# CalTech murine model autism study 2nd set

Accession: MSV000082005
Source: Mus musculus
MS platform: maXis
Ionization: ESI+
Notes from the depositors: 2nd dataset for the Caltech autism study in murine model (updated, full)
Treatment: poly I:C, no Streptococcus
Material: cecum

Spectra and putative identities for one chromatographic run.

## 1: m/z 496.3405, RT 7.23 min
86.0966 2
104.1075 16 C5H14NO+
125.0001 4 C2H6O4P+
184.0737 51 C5H15NO4P+
185.0761 3
258.1114 2
313.2735 2 C19H37O3+
325.2750 2
478.3276 3 C24H49NO6P+ (loss of H2O)
496.3405 100 precursor
Call: Lipid: LPC 16:0 (C24H50NO7P, [M+H]+).

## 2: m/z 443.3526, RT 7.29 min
95.0845 8 C7H11+
97.0654 12 C6H9O+
109.1003 9 C8H13+
119.0867 9
121.1017 12 C9H13+
133.1008 13 C10H13+
135.1157 11
145.1006 9 C11H13+
147.1173 15 C11H15+
149.1332 13 C11H17+
159.1173 14 C12H15+
161.1323 14 C12H17+
163.1490 9 C12H19+
173.1305 14
175.1476 20 C13H19+
177.1643 34 C13H21+
185.1347 8
187.1498 13
189.1653 19
191.1770 8
193.1588 18 C13H21O+
201.1620 12
203.1796 12 C15H23+
207.1736 9 C14H23O+
213.1629 9 C16H21+
217.1584 14 C15H21O+
219.1723 10
231.1750 12 C16H23O+
367.2998 17 C26H39O+ (loss of C3H8O2)
423.3203 9
423.3651 13
425.3416 71 C29H45O2+ (loss of H2O)
426.3358 10
441.3171 9
441.3711 20
443.3525 100 precursor
Call: The ion is C29H47O3+. Estimated probability 1.00.

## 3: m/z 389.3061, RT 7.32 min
81.0693 5 C6H9+
109.1005 9 C8H13+
119.0841 10
121.1012 16 C9H13+
126.0234 12
129.0898 21
133.1022 16
135.1149 9
145.0997 6
147.1176 15 C11H15+
149.1352 5
151.0769 11
159.1158 5 C12H15+
161.1308 21
163.1480 10 C12H19+
183.1206 5
201.1657 5
203.1808 8
215.1805 9
219.1725 5
223.1704 6
243.1749 8 C17H23O+
243.2030 5
261.1855 6 C17H25O2+
289.2148 8
321.2589 5
339.2681 17 C24H35O+ (loss of CH6O2)
340.2653 8
357.2780 5 C24H37O2+ (loss of CH4O)
371.2041 5
371.2510 8
371.2956 100 C25H39O2+ (loss of H2O)
372.2983 33
373.2880 5
387.2375 5
389.3053 21 precursor
Call: The ion is C25H41O3+. Class: Steroids and steroid derivatives. Estimated probability 0.92.

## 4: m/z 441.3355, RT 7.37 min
95.0853 14 C7H11+
119.0851 16 C9H11+
121.0974 10
123.1185 12
133.1005 18 C10H13+
135.1179 10
145.0991 14
147.1160 26 C11H15+
149.1302 16
159.1161 22 C12H15+
161.1346 15
162.1373 13
163.1457 11
173.1318 17 C13H17+
175.1503 16
177.1636 48 C13H21+
187.1486 32 C14H19+
189.1645 24 C14H21+
193.1580 13 C13H21O+
201.1638 31 C15H21+
203.1806 19
217.1602 10
219.1360 14
219.1746 14 C15H23O+
229.1936 10
233.1515 33
233.1936 10
247.1693 21 C16H23O2+
261.2271 9
393.3148 11 C28H41O+ (loss of CH4O2)
395.3291 16
423.3244 79 C29H43O2+ (loss of H2O)
424.3290 22
425.3389 12
439.3173 12
441.3363 100 precursor
Call: The ion is C29H45O3+. Estimated probability 1.00.

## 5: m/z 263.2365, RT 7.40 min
81.0718 7
83.0757 2
83.0860 2 C6H11+
93.0687 4
95.0849 12 C7H11+
107.0855 4 C8H11+
109.1013 8 C8H13+
111.0811 2 C7H11O+
119.0923 2
121.1021 12 C9H13+
123.1141 6
124.1214 2
125.1355 2
127.1138 3
129.0547 1
130.0811 2
133.0965 3
135.1165 11 C10H15+
137.0920 2
149.1317 5 C11H17+
151.1516 2
153.0515 2
154.9383 2
161.1349 5
162.1331 2
163.1498 3
172.9556 2
175.1464 4
177.1606 3
179.1785 2 C13H23+ (loss of C5H8O)
189.1678 2
203.1026 2
219.2146 3
245.2254 23 C18H29+ (loss of H2O)
246.2335 3 C18H30+•
263.2372 100 precursor
Call: The ion is C18H31O+. Estimated probability 1.00.

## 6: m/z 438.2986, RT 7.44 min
140.0666 5
142.0278 2
145.1006 2
155.0102 4 C3H8O5P+
173.1297 2
177.1643 3
187.1468 3
201.1656 3
203.1795 2
233.1523 4
247.1720 3
266.2848 62 C18H36N+
267.2870 12
284.2950 18 C18H38NO+
285.2998 5
364.2601 6 C18H39NO4P+ (loss of C3H6O2)
395.2569 2
420.2871 6 C21H43NO5P+ (loss of H2O)
423.3296 6
438.2986 100 precursor
Call: Level 3: C21H44NO6P | [M+H]+ | LPE O-16:1 or isomer. The chain is known only by its carbons and double bonds. Class: ether lysophosphatidylethanolamine.

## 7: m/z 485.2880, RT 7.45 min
155.0107 6 C3H8O5P+
173.0230 3
313.2733 100 C19H37O3+
314.2770 19
449.2668 10 C22H42O7P+ (loss of 2 H2O)
467.2762 7
Call: LPG 16:0, C22H45O9P, [M+H]+ (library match). Compound class: lysophosphatidylglycerol.

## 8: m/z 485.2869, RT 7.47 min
104.1079 5
155.0110 7 C3H8O5P+
173.0214 5 C3H10O6P+
313.2737 100 C19H37O3+
314.2781 22
315.2810 3
393.2395 3
449.2633 8
467.2735 8
482.3590 11
Call: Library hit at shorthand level: LPG 16:0 | C22H45O9P | [M+H]+. The spectrum gives chain length, not branching or attachment site. Class: lysophosphatidylglycerol.

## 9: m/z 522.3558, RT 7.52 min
86.0978 2
104.1071 15 C5H14NO+
125.0000 3 C2H6O4P+
184.0730 46 C5H15NO4P+
185.0762 4
339.2877 2
504.3440 5 C26H51NO6P+ (loss of H2O)
522.3558 100 precursor
Call: Level 3: LPC 18:1 | C26H52NO7P | [M+H]+.

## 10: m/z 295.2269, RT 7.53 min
79.0548 12 C6H7+
83.0791 8
91.0191 8
91.0553 16
95.0852 25 C7H11+
99.0832 20
107.0856 23 C8H11+
117.0731 9
119.0865 14
120.0815 8
121.1011 13 C9H13+
128.0646 9
135.1169 21 C10H15+
149.1315 13 C11H17+
150.1299 12
151.1139 16
161.1389 14
167.1041 9
179.1419 18
203.1528 11
204.1071 9
210.9611 8
217.1964 15
224.1146 9
235.1661 8
247.2367 8
250.0847 8
255.2296 8
259.2057 11 C18H27O+ (loss of 2 H2O)
262.1832 9
275.1299 8
277.1836 12
277.2158 100 C18H29O2+ (loss of H2O)
278.2212 24
293.2091 13
295.2250 41 precursor
Call: The ion is C18H31O3+. Estimated probability 1.00.

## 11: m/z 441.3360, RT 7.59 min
95.0862 6 C7H11+
109.1015 10 C8H13+
121.1013 6 C9H13+
123.1161 9 C9H15+
131.0863 4 C10H11+
133.1009 4 C10H13+
135.1166 9 C10H15+
145.1035 6
149.1320 8 C11H17+
159.1162 5 C12H15+
161.1336 6
163.1480 6 C12H19+
173.1326 9 C13H17+
175.1476 5 C13H19+
177.1640 40 C13H21+
178.1670 6
187.1474 13 C14H19+
189.1641 7 C14H21+
191.1797 16 C14H23+
201.1633 18 C15H21+
203.1777 17
205.1976 4
219.1720 6
231.2126 5
233.1549 10
247.1690 20 C16H23O2+
251.1608 6
265.1789 8 C16H25O3+
273.1855 5 C18H25O2+
275.1981 4
277.1765 4
291.1919 12
423.3248 56 C29H43O2+ (loss of H2O)
424.3253 14
439.3592 4
441.3362 100 precursor
Call: The ion is C29H45O3+. Estimated probability 1.00.

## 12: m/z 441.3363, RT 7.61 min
109.1010 8 C8H13+
119.0864 7 C9H11+
121.1012 12 C9H13+
123.1173 8 C9H15+
133.1010 6 C10H13+
135.1183 10
145.1017 7 C11H13+
147.1164 6 C11H15+
149.1335 12
159.1165 11 C12H15+
161.1319 8 C12H17+
163.1472 6 C12H19+
173.1314 11
175.1478 11 C13H19+
177.1630 48 C13H21+
178.1673 5
187.1477 13 C14H19+
189.1640 16 C14H21+
191.1779 20
201.1645 10 C15H21+
203.1793 16 C15H23+
205.1951 7 C15H25+
219.1737 8 C15H23O+
233.1531 12 C15H21O2+
245.1529 6 C16H21O2+
247.1688 21 C16H23O2+
251.1636 5 C15H23O3+
265.1794 8 C16H25O3+
291.1949 10 C18H27O3+
359.2564 5
377.3202 7 C28H41+ (loss of CH2O2 + H2O)
395.3309 6 C28H43O+ (loss of CH2O2)
423.3257 48 C29H43O2+ (loss of H2O)
424.3297 16
439.3559 12
441.3360 100 precursor
Call: The ion is C29H45O3+. Estimated probability 1.00.

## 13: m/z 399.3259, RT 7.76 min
81.0704 4 C6H9+
85.0299 5
93.0695 4 C7H9+
95.0871 6
119.0865 9 C9H11+
121.1015 9 C9H13+
133.1024 4
135.1165 6 C10H15+
145.1015 5 C11H13+
147.1174 5 C11H15+
149.1336 16
151.1493 5
161.1322 9 C12H17+
163.1491 8 C12H19+
175.1476 10 C13H19+
181.1267 5
187.1494 5
189.1664 7
195.1410 5
201.1594 4
203.1793 9 C15H23+
215.1812 10
217.1958 6 C16H25+
223.1685 5 C14H23O2+
229.1967 7
237.1845 4 C15H25O2+
243.2115 7 C18H27+
249.1815 6
257.2290 5
289.2195 4
323.2747 15
341.2906 8
359.2950 31 C24H39O2+ (loss of C3H4)
360.3006 5
381.3144 4 C27H41O+ (loss of H2O)
399.3270 100 precursor
Call: The ion is C27H43O2+. Class: Steroids and steroid derivatives. Estimated probability 0.96.
Candidates, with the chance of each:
  0.04 3-hydroxy-5-cholestenoic acid, CC(CCCC(C)C1CCC2C3CC=C4CC(O)CCC4(C)C3CCC12C)C(=O)O as [M+H-H2O]+
  0.04 COC(C)OC(=O)CCC(C)C1CCC2C3CCC4CC(O)CCC4(C)C3CCC12C as [M+H-2H2O]+
  0.03 CC(CCC(=O)OCCCO)C1CCC2C3CCC4CC(O)CCC4(C)C3CCC12C as [M+H-2H2O]+ (in silico)
  0.89 not listed

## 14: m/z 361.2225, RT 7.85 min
111.0063 4
129.0182 84 C5H5O4+
130.0228 5
139.0025 8
157.0144 7
185.0809 100 C9H13O4+
186.0837 10
213.0772 4
259.1541 47 C13H23O5+
260.1575 4
359.2925 5
Call: [M+H]+, C18H32O7, CCCCOC(=O)CC(O)(CC(=O)OCCCC)C(=O)OCCCC, Tributyl citrate [level 2]. (Organic acids and derivatives / Carboxylic acids and derivatives)

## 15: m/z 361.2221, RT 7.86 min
129.0184 50 C5H5O4+
139.0019 5
157.0137 10 C6H5O5+
185.0807 100 C9H13O4+
186.0837 7
213.0760 6
259.1541 56 C13H23O5+
260.1534 5
359.2946 6
Call: Tributyl citrate, C18H32O7, [M+H]+, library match (level 2). SMILES CCCCOC(=O)CC(O)(CC(=O)OCCCC)C(=O)OCCCC. (Carboxylic acids and derivatives)

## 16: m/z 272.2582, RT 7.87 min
83.0877 4
95.0856 3 C7H11+
97.1001 2
107.0847 3 C8H11+
119.0823 3
121.1051 4
121.9478 3
129.0940 3
136.9308 6
151.0763 3
152.0122 3
154.9420 4
175.1477 3
205.9353 3
207.1754 3
217.1630 4
218.1826 3
226.2445 3
238.1125 4
240.1129 3
244.2637 57 C15H34NO+ (loss of CO)
245.1689 4
245.2647 8
246.2722 3
252.0143 3
253.2081 3
254.2457 27
255.2130 8
255.2473 9
256.2019 3
263.1382 4
265.7722 4
272.2581 100 precursor
Call: The ion is C16H34NO2+. Estimated probability 0.97.

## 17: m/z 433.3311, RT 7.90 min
85.0651 2 C5H9O+
113.0590 1 C6H9O2+
133.1021 1
135.1156 1
140.0693 1
145.1010 2 C11H13+
147.1171 4 C11H15+
159.1167 1
161.1328 4 C12H17+
169.0243 1
173.1351 3
179.0365 2
196.0656 2
199.1489 2 C15H19+
255.2106 33 C19H27+
256.2157 5
257.2200 1
273.2211 35 C19H29O+
274.2257 8
285.2570 1
357.2775 4 C24H37O2+ (loss of C3H8O2)
358.2439 1
358.2831 1
397.3150 2
415.3202 24 C27H43O3+ (loss of H2O)
416.3241 5
417.3281 1
431.3169 1
433.3316 100 precursor
Call: C27H45O4+; most likely C27H44O4 as [M+H]+. No structure assigned. Estimated probability 0.97.

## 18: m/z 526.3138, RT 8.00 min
88.0398 8 C3H6NO2+
95.0844 4
106.0491 14 C3H8NO3+
124.9993 9 C2H6O4P+
145.0865 9 C7H13O3+
155.0108 9 C3H8O5P+
173.0188 4
184.0722 100 C9H12O4+•
185.0775 5
260.0529 5 C6H15NO8P+
341.3051 84 C21H41O3+
342.3088 17
343.3176 4
354.3034 13
355.3022 4
421.2746 12
422.2800 4
508.3064 13
523.3281 10
524.2643 3
524.3724 42
526.3134 24 precursor
Call: Lipid LPS 18:0 (C24H48NO9P, [M+H]+); chains and positions are not fixed. Estimated probability 0.91.
